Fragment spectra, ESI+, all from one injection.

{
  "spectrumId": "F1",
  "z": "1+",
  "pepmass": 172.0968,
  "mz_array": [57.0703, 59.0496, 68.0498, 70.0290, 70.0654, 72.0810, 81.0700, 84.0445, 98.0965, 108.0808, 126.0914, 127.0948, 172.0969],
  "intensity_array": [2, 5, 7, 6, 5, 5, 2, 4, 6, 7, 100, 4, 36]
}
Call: The ion is C8H14NO3+. Confidence 1.00. RT 1.4 min.
Annotated peaks: 59.0496: C3H7O+; 68.0498: C4H6N+; 70.0290: C3H4NO+; 70.0654: C4H8N+; 72.0810: C4H10N+; 98.0965: C6H12N+ (loss of C2H2O3); 108.0808: C7H10N+ (loss of CH2O2 + H2O); 126.0914: C7H12NO+ (loss of CH2O2); 172.0969: precursor

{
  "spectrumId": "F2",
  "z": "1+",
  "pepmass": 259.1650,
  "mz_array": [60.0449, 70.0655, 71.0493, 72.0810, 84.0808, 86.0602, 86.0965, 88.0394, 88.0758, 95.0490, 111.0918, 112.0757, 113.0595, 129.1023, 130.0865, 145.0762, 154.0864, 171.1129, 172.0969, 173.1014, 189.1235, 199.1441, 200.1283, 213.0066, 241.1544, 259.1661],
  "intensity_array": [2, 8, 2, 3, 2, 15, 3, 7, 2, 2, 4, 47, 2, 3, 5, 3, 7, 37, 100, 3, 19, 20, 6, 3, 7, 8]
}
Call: The ion is C12H23N2O4+. Confidence 0.99. RT 1.3 min.
Annotated peaks: 70.0655: C4H8N+; 86.0602: C4H8NO+; 88.0394: C3H6NO2+; 112.0757: C6H10NO+; 130.0865: C6H12NO2+; 154.0864: C8H12NO2+; 171.1129: C8H15N2O2+ (loss of C4H8O2); 172.0969: C8H14NO3+ (loss of C4H9NO); 189.1235: C8H17N2O3+ (loss of C4H6O); 199.1441: C10H19N2O2+ (loss of C2H4O2); 200.1283: C10H18NO3+ (loss of C2H5NO); 241.1544: C12H21N2O3+ (loss of H2O); 259.1661: precursor

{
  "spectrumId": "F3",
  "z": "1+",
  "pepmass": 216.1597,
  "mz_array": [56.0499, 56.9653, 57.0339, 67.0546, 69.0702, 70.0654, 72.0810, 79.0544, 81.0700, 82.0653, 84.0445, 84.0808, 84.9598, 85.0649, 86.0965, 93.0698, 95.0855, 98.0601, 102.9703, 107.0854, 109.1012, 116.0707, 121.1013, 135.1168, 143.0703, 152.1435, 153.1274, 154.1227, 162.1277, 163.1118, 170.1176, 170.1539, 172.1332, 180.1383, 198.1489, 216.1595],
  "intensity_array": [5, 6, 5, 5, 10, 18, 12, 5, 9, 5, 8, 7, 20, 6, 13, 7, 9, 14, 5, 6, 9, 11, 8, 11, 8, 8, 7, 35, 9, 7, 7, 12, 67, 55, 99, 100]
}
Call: C11H22NO3+; most likely C11H21NO3 as [M+H]+. No structure assigned. Confidence 0.82. RT 1.6 min.
Annotated peaks: 56.0499: C3H6N+; 57.0339: C3H5O+; 67.0546: C5H7+; 69.0702: C5H9+; 70.0654: C4H8N+; 72.0810: C4H10N+; 79.0544: C6H7+; 81.0700: C6H9+; 82.0653: C5H8N+; 84.0445: C4H6NO+; 84.0808: C5H10N+; 85.0649: C5H9O+; 86.0965: C5H12N+; 93.0698: C7H9+; 95.0855: C7H11+; 98.0601: C5H8NO+; 107.0854: C8H11+; 109.1012: C8H13+; 116.0707: C5H10NO2+; 121.1013: C9H13+ (loss of C2H9NO3); 135.1168: C10H15+ (loss of CH7NO3); 143.0703: C7H11O3+ (loss of C4H11N); 152.1435: C10H18N+ (loss of CH2O2 + H2O); 153.1274: C10H17O+ (loss of CH5NO2); 154.1227: C9H16NO+ (loss of C2H6O2); 162.1277: C11H16N+ (loss of 3 H2O); 163.1118: C11H15O+ (loss of 2 H2O + NH3); 170.1176: C9H16NO2+ (loss of C2H6O); 170.1539: C10H20NO+ (loss of CH2O2); 172.1332: C9H18NO2+ (loss of C2H4O); 180.1383: C11H18NO+ (loss of 2 H2O); 198.1489: C11H20NO2+ (loss of H2O); 216.1595: precursor

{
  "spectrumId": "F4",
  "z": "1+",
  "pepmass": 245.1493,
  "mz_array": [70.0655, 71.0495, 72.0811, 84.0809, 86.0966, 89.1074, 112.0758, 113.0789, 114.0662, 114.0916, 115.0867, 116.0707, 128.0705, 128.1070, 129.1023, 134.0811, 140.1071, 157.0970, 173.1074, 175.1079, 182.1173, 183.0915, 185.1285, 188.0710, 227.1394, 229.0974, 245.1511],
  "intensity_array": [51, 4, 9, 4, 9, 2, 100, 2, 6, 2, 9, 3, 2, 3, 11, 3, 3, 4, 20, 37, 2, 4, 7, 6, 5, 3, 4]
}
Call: The ion is C11H21N2O4+. Class: Carboxylic acids and derivatives. Confidence 1.00. RT 1.0 min.
Annotated peaks: 70.0655: C4H8N+; 72.0811: C4H10N+; 86.0966: C5H12N+; 112.0758: C6H10NO+; 115.0867: C5H11N2O+; 129.1023: C6H13N2O+; 157.0970: C7H13N2O2+ (loss of C4H8O2); 173.1074: C11H13N2+ (loss of H8O4); 175.1079: C7H15N2O3+ (loss of C4H6O); 185.1285: C9H17N2O2+ (loss of C2H4O2); 227.1394: C11H19N2O3+ (loss of H2O); 245.1511: precursor

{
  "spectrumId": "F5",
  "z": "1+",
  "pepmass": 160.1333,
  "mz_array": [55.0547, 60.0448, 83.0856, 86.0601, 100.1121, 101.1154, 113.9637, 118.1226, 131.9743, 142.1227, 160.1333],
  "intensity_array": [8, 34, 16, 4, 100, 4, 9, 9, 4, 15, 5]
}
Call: The ion is C8H18NO2+. Confidence 1.00. RT 1.4 min.
Annotated peaks: 55.0547: C4H7+; 60.0448: C2H6NO+; 83.0856: C6H11+ (loss of C2H7NO2); 86.0601: C4H8NO+ (loss of C4H10O); 100.1121: C6H14N+ (loss of C2H4O2); 118.1226: C6H16NO+ (loss of C2H2O); 142.1227: C8H16NO+ (loss of H2O); 160.1333: precursor

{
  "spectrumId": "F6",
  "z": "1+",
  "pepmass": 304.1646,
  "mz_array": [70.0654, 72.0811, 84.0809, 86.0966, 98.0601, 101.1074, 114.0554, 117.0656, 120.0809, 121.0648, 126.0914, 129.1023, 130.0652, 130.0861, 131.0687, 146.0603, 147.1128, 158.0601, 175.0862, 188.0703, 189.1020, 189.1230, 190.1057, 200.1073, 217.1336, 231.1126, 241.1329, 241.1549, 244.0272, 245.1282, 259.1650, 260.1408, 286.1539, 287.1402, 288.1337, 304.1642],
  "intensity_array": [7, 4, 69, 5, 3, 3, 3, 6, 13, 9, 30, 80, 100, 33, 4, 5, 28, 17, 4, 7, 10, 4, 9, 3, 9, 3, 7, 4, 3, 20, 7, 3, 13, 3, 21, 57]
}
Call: C16H22N3O3+; most likely C16H21N3O3 as [M+H]+. No structure assigned. Class: Carboxylic acids and derivatives. Confidence 0.79. RT 1.5 min.
Possible structures for C16H21N3O3 [M+H]+ (probability): 0.18 Indole-3-acetyl-epsilon-lysine, NC(CCCCNC(=O)Cc1c[nH]c2ccccc12)C(=O)O; 0.04 6-amino-2-[[2-(1H-indol-2-yl)acetyl]amino]hexanoic acid, NCCCCC(NC(=O)Cc1cc2ccccc2[nH]1)C(=O)O; 0.04 6-amino-2-[[2-(1H-indol-3-yl)acetyl]amino]hexanoic acid, NCCCCC(NC(=O)Cc1c[nH]c2ccccc12)C(=O)O (in silico); 0.74 other
Annotated peaks: 70.0654: C4H8N+; 72.0811: C4H10N+; 84.0809: C5H10N+; 86.0966: C5H12N+; 117.0656: C4H9N2O2+; 120.0809: C8H10N+; 121.0648: C8H9O+; 126.0914: C7H12NO+; 129.1023: C6H13N2O+; 130.0652: C9H8N+; 130.0861: C6H12NO2+; 146.0603: C9H8NO+; 147.1128: C6H15N2O2+; 158.0601: C10H8NO+; 188.0703: C11H10NO2+; 189.1020: C11H13N2O+; 189.1230: C8H17N2O3+; 217.1336: C13H17N2O+ (loss of C3H5NO2); 241.1329: C15H17N2O+ (loss of CH5NO2); 245.1282: C14H17N2O2+ (loss of C2H5NO); 286.1539: C16H20N3O2+ (loss of H2O); 288.1337: C15H18N3O3+ (loss of CH4); 304.1642: precursor

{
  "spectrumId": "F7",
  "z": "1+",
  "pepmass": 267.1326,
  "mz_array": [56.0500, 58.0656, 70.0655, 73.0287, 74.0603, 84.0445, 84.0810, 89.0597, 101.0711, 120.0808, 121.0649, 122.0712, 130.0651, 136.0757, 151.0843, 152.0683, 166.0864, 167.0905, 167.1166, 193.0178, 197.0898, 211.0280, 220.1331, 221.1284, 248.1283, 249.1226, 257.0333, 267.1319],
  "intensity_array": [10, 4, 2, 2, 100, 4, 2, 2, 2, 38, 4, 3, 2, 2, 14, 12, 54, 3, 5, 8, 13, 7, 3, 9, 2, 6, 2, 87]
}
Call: [M+H]+ of C13H18N2O4. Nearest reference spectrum H-Thr-Phe-OH, C(C)(O)C(N)C(=O)NC(Cc1ccccc1)C(=O)O; the fit is partial, so an isomer is as likely. Compound class: Organic acids and derivatives > Carboxylic acids and derivatives. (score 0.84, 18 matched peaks). RT 0.9 min.
Annotated peaks: 56.0500: C3H6N+; 58.0656: C3H8N+; 70.0655: C4H8N+; 73.0287: C3H5O2+; 74.0603: C3H8NO+; 84.0445: C4H6NO+; 84.0810: C5H10N+; 101.0711: C4H9N2O+; 120.0808: C8H10N+; 136.0757: C8H10NO+; 166.0864: C9H12NO2+; 221.1284: C12H17N2O2+ (loss of CH2O2); 249.1226: C13H17N2O3+ (loss of H2O); 267.1319: precursor

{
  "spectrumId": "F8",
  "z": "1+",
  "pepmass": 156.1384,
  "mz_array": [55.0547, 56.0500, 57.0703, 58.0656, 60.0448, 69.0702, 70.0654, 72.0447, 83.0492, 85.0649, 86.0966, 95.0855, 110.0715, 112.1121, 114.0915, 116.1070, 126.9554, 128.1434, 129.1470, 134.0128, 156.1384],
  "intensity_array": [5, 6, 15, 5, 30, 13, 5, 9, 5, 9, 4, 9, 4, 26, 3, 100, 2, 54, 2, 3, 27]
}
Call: C9H18NO+; most likely C9H17NO as [M+H]+. No structure assigned. Confidence 0.82. RT 1.4 min.
Annotated peaks: 55.0547: C4H7+; 56.0500: C3H6N+; 57.0703: C4H9+ (loss of C5H9NO); 58.0656: C3H8N+ (loss of C6H10O); 60.0448: C2H6NO+ (loss of C7H12); 69.0702: C5H9+ (loss of C4H9NO); 70.0654: C4H8N+ (loss of C5H10O); 72.0447: C3H6NO+ (loss of C6H12); 83.0492: C5H7O+ (loss of C4H11N); 85.0649: C5H9O+ (loss of C4H9N); 86.0966: C5H12N+ (loss of C4H6O); 95.0855: C7H11+ (loss of C2H7NO); 112.1121: C7H14N+ (loss of C2H4O); 116.1070: C6H14NO+ (loss of C3H4); 128.1434: C8H18N+ (loss of CO); 156.1384: precursor

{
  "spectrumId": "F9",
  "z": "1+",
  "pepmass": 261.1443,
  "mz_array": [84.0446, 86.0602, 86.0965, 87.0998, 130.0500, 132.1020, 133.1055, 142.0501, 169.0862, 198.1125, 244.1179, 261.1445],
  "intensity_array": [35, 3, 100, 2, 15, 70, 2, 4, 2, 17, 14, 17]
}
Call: Level 2: gamma-Glutamylleucine | C11H20N2O5 | [M+H]+ | CC(C)CC(NC(=O)CCC(N)C(=O)O)C(=O)O Isomers are not excluded. Compound class: Organic acids and derivatives / Carboxylic acids and derivatives. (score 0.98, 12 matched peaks). RT 1.1 min.
Annotated peaks: 84.0446: C4H6NO+; 86.0602: C4H8NO+; 86.0965: C5H12N+; 130.0500: C5H8NO3+; 132.1020: C6H14NO2+; 142.0501: C6H8NO3+; 169.0862: C9H13O3+ (loss of C2H8N2O2); 198.1125: C10H16NO3+ (loss of CH5NO2); 244.1179: C11H18NO5+ (loss of NH3); 261.1445: precursor

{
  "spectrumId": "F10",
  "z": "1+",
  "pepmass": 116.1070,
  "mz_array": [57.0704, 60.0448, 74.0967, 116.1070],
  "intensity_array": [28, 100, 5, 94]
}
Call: The ion is C6H14NO+. Class: Carboxylic acids and derivatives. Confidence 1.00. RT 1.5 min.
Annotated peaks: 57.0704: C4H9+ (loss of C2H5NO); 60.0448: C2H6NO+ (loss of C4H8); 74.0967: C4H12N+ (loss of C2H2O); 116.1070: precursor

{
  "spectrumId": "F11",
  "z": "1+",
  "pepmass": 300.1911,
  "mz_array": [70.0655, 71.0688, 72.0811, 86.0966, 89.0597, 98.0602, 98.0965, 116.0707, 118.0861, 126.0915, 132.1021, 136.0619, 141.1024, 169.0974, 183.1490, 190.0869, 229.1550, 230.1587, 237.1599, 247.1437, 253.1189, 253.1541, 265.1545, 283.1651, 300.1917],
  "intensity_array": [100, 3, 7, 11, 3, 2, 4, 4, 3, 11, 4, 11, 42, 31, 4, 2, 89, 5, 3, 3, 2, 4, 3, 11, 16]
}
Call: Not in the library, but it fragments like diprotin A (CCC(C)C(N)C(=O)N1CCCC1C(=O)NC(C(=O)O)C(C)CC) offset by -42.0470 = -C3H6. (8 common, 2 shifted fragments) That gives C14H25N3O4 ([M+H]+). Treat the relationship as a lead only. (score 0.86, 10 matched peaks). RT 1.1 min.
Annotated peaks: 70.0655: C4H8N+; 72.0811: C4H10N+; 86.0966: C5H12N+; 98.0602: C5H8NO+; 116.0707: C5H10NO2+; 118.0861: C5H12NO2+; 132.1021: C6H14NO2+; 141.1024: C7H13N2O+; 169.0974: C8H13N2O2+; 183.1490: C10H19N2O+; 229.1550: C11H21N2O3+ (loss of C3H5NO); 300.1917: precursor

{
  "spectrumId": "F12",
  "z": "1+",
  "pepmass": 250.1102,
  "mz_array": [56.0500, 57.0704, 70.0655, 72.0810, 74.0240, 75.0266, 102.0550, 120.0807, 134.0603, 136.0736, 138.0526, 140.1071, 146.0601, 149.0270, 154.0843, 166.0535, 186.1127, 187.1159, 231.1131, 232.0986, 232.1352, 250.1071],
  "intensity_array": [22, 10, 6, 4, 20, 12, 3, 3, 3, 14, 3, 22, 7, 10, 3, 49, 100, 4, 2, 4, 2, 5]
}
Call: C10H20NO4S+; most likely C10H19NO4S as [M+H]+. No structure assigned. Class: Carboxylic acids and derivatives. Confidence 0.98. RT 1.0 min.
Possible structures for C10H19NO4S [M+H]+ (probability): 0.12 CCCCC(=O)NC(CCS(C)=O)C(=O)O (in silico); 0.88 other
Annotated peaks: 56.0500: C3H6N+; 57.0704: C4H9+; 70.0655: C4H8N+; 74.0240: C2H4NO2+; 75.0266: C3H7S+; 140.1071: C8H14NO+; 146.0601: C9H8NO+; 149.0270: C5H9O3S+; 166.0535: C5H12NO3S+ (loss of C5H8O); 186.1127: C9H16NO3+ (loss of CH4OS)

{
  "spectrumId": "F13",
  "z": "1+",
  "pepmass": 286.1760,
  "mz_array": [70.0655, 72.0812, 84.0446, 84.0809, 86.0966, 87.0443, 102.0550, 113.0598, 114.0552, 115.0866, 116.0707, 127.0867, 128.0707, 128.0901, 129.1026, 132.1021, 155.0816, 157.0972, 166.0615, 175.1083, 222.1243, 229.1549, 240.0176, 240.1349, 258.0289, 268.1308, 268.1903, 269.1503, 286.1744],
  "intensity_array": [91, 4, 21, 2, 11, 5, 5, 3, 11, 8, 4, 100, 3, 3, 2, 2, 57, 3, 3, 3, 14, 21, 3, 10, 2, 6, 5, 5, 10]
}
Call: C13H24N3O4+; most likely C13H23N3O4 as [M+H]+. No structure assigned. Confidence 0.96. RT 1.3 min.
Possible structures for C13H23N3O4 [M+H]+ (probability): 0.15 Gly-Pro-Ile, CCC(C)C(NC(=O)C1CCCN1C(=O)CN)C(=O)O; 0.10 Gly-Pro-Leu, CC(C)CC(NC(=O)C1CCCN1C(=O)CN)C(=O)O; 0.75 other
Annotated peaks: 70.0655: C4H8N+; 72.0812: C4H10N+; 84.0446: C4H6NO+; 86.0966: C5H12N+; 87.0443: C4H7O2+; 102.0550: C4H8NO2+; 114.0552: C5H8NO2+; 115.0866: C5H11N2O+; 127.0867: C6H11N2O+; 155.0816: C7H11N2O2+; 222.1243: C11H16N3O2+ (loss of C2H8O2); 229.1549: C11H21N2O3+ (loss of C2H3NO); 240.1349: C11H18N3O3+ (loss of C2H6O); 269.1503: C13H21N2O4+ (loss of NH3); 286.1744: precursor

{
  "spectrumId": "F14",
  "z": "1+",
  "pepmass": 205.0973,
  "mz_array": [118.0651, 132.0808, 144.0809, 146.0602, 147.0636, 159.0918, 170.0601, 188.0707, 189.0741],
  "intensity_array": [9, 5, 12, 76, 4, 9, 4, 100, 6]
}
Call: C11H12N2O2, seen as [M+H]+. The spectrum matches Tryptophan, NC(Cc1c[nH]c2ccccc12)C(=O)O (MSI level 2). Could also be O=C(O)CNCc1c[nH]c2ccccc12. (Organoheterocyclic compounds / Indoles and derivatives). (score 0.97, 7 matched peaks). RT 1.0 min.
Annotated peaks: 118.0651: C8H8N+ (loss of C3H5NO2); 132.0808: C9H10N+ (loss of C2H3NO2); 144.0809: C10H10N+ (loss of CH3NO2); 146.0602: C9H8NO+ (loss of C2H5NO); 159.0918: C10H11N2+ (loss of CH2O2); 170.0601: C11H8NO+ (loss of H2O + NH3); 188.0707: C11H10NO2+ (loss of NH3)

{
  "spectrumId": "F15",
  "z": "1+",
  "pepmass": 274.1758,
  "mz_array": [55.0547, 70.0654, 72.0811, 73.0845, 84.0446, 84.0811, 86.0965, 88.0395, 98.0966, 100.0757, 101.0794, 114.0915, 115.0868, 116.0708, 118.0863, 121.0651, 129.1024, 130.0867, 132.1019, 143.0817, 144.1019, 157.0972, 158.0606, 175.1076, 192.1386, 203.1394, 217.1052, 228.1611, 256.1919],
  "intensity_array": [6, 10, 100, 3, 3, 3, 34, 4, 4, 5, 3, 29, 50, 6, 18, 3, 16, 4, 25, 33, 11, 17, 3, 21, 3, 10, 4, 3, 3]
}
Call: C12H24N3O4+; most likely C12H23N3O4 as [M+H]+. No structure assigned. Confidence 0.97. RT 1.0 min.
Annotated peaks: 55.0547: C4H7+; 70.0654: C4H8N+; 72.0811: C4H10N+; 86.0965: C5H12N+; 88.0395: C3H6NO2+; 100.0757: C5H10NO+; 114.0915: C6H12NO+; 115.0868: C5H11N2O+; 116.0708: C5H10NO2+; 118.0863: C5H12NO2+; 129.1024: C6H13N2O+; 132.1019: C6H14NO2+; 143.0817: C6H11N2O2+; 144.1019: C7H14NO2+; 157.0972: C7H13N2O2+; 175.1076: C7H15N2O3+ (loss of C5H9NO); 203.1394: C9H19N2O3+ (loss of C3H5NO)

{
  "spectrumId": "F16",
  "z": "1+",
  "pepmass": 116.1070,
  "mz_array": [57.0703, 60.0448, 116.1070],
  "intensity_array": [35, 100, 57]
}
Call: The ion is C6H14NO+. Class: Carboxylic acids and derivatives. Confidence 1.00. RT 1.3 min.
Annotated peaks: 57.0703: C4H9+ (loss of C2H5NO); 60.0448: C2H6NO+ (loss of C4H8); 116.1070: precursor

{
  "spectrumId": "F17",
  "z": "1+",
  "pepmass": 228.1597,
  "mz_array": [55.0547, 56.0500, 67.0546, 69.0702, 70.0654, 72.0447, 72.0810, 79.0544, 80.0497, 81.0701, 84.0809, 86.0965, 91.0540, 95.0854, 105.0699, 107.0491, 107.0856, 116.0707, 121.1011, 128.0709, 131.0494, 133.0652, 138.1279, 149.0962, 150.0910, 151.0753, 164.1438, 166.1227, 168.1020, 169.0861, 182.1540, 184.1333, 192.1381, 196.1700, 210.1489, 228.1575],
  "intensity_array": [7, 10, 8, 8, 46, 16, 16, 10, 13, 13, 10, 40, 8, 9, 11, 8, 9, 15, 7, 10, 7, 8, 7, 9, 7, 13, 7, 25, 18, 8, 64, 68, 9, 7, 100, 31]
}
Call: The ion is C12H22NO3+. Confidence 0.98. RT 1.5 min.
Annotated peaks: 55.0547: C4H7+; 56.0500: C3H6N+; 67.0546: C5H7+; 69.0702: C5H9+; 70.0654: C4H8N+; 72.0447: C3H6NO+; 72.0810: C4H10N+; 79.0544: C6H7+; 80.0497: C5H6N+; 81.0701: C6H9+; 84.0809: C5H10N+; 86.0965: C5H12N+; 91.0540: C7H7+; 95.0854: C7H11+; 105.0699: C8H9+; 107.0491: C7H7O+; 107.0856: C8H11+; 116.0707: C5H10NO2+; 121.1011: C9H13+; 128.0709: C6H10NO2+; 133.0652: C9H9O+ (loss of C3H13NO2); 138.1279: C9H16N+ (loss of C3H6O3); 149.0962: C10H13O+ (loss of C2H9NO2); 150.0910: C9H12NO+ (loss of C3H10O2); 151.0753: C9H11O2+ (loss of C3H11NO); 164.1438: C11H18N+ (loss of CH2O2 + H2O); 166.1227: C10H16NO+ (loss of C2H6O2); 168.1020: C9H14NO2+ (loss of C3H8O); 169.0861: C9H13O3+ (loss of C3H9N); 182.1540: C11H20NO+ (loss of CH2O2); 184.1333: C10H18NO2+ (loss of C2H4O); 192.1381: C12H18NO+ (loss of 2 H2O); 210.1489: C12H20NO2+ (loss of H2O); 228.1575: precursor

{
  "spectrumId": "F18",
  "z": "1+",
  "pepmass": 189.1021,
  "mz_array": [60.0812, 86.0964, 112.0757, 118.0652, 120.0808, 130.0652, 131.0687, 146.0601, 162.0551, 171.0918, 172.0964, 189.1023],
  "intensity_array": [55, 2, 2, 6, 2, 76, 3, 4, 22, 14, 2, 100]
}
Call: C11H13N2O+; most likely C11H12N2O as [M+H]+. No structure assigned. Confidence 0.77. RT 1.4 min.
Possible structures for C11H12N2O [M+H]+ (probability): 0.22 N-(1H-indol-3-ylmethyl)-N-methylformamide, CN(C=O)Cc1c[nH]c2ccccc12; 0.05 N-(1H-indol-3-ylmethyl)acetamide, CC(=O)NCc1c[nH]c2ccccc12; 0.73 other
Annotated peaks: 118.0652: C8H8N+ (loss of C3H5NO); 130.0652: C9H8N+ (loss of C2H5NO); 146.0601: C9H8NO+ (loss of C2H5N); 171.0918: C11H11N2+ (loss of H2O); 189.1023: precursor

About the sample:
Source given for the study: environmental samples
Mass spectrometer: Q Exactive
Preparation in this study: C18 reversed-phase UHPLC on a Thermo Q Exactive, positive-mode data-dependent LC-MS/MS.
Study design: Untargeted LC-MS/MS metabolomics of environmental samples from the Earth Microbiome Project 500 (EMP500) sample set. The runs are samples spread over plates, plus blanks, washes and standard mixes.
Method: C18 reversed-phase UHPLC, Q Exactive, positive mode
Dataset: EMP 500 Metabolomics
